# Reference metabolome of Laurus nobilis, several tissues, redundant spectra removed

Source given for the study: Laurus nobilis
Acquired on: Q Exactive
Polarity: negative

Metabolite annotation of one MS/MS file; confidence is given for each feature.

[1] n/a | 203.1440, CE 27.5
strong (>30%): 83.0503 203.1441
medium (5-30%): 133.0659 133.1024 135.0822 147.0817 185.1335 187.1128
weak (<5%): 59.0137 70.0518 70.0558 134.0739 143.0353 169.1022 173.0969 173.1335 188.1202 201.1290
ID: Ion C14H19O-, likely [M-H]- of C14H20O; structure open.
Peak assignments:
  203.1441 C14H19O- (precursor)
  187.1128 C13H15O-
  185.1335 C14H17-
  173.1335 C13H17-
  173.0969 C12H13O-
  169.1022 C13H13-
  147.0817 C10H11O-
  135.0822 C9H11O-
  133.1024 C10H13-
  133.0659 C9H9O-
  83.0503 C5H7O-
Possible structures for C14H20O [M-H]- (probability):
  1-(3-methylspiro[4.4]non-2-en-4-yl)but-2-en-1-one, CC=CC(=O)C1C(C)=CCC12CCCC2 0.08
  CC=CC(=O)C1C(C)=CCC2C1C2(C)C 0.03
  not listed 0.89

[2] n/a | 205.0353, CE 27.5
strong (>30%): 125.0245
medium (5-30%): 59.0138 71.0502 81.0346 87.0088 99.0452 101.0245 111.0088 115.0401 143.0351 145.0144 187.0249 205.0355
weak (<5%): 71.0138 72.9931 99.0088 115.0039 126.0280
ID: Tentative: 2-methylcitrate (C7H10O7, [M-H]-), CC(C(=O)O)C(O)(CC(=O)O)C(=O)O, or a close isomer. Belongs to Organic acids and derivatives > Carboxylic acids and derivatives.
Peak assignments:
  205.0355 C7H9O7- (precursor)
  187.0249 C7H7O6-
  143.0351 C6H7O4-
  125.0245 C6H5O3-
  101.0245 C4H5O3-
  99.0452 C5H7O2-
  87.0088 C3H3O3-
  81.0346 C5H5O-
  71.0502 C4H7O-

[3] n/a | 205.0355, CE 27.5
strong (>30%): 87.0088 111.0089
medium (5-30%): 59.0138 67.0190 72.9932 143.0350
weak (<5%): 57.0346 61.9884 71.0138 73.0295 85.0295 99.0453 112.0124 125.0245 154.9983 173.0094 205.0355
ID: Ion C7H9O7-, likely [M-H]- of C7H10O7; structure open. Likely class: Carboxylic acids and derivatives.
Peak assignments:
  205.0355 C7H9O7- (precursor)
  143.0350 C6H7O4-
  111.0089 C5H3O3-
  87.0088 C3H3O3-
  73.0295 C3H5O2-
  72.9932 C2HO3-
  67.0190 C4H3O-
  59.0138 C2H3O2-

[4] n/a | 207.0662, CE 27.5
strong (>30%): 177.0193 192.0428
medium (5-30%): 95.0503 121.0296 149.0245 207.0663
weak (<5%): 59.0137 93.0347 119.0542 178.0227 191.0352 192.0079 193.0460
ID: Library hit: Sinapaldehyde; C11H12O4; [M-H]-; COc1cc(C=CC=O)cc(OC)c1O. Compound class: Benzenoids / Phenols.
Peak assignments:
  207.0663 C11H11O4- (precursor)
  192.0428 C10H8O4-•
  191.0352 C10H7O4-
  177.0193 C9H5O4-
  149.0245 C8H5O3-
  121.0296 C7H5O2-

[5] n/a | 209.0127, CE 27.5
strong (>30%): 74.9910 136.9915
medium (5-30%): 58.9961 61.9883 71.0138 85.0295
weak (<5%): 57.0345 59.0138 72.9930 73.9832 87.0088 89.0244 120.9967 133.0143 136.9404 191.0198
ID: Ion C6H9O6S-, likely [M-H]- of C6H10O6S; structure open.
Peak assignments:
  136.9915 C3H5O4S-
  85.0295 C4H5O2-
  74.9910 C2H3OS-
  71.0138 C3H3O2-
  59.0138 C2H3O2-
  58.9961 C2H3S-
Possible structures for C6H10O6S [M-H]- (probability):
  O=C(O)CC[S+]([O-])CC(O)C(=O)O (in silico) 0.12
  O=C(O)C(O)CSCC(O)C(=O)O 0.07
  3-(2-carboxyethylsulfonyl)propanoic acid, O=C(O)CCS(=O)(=O)CCC(=O)O 0.06
  O=C(O)CC(O)SC(O)CC(=O)O 0.06
  not listed 0.69
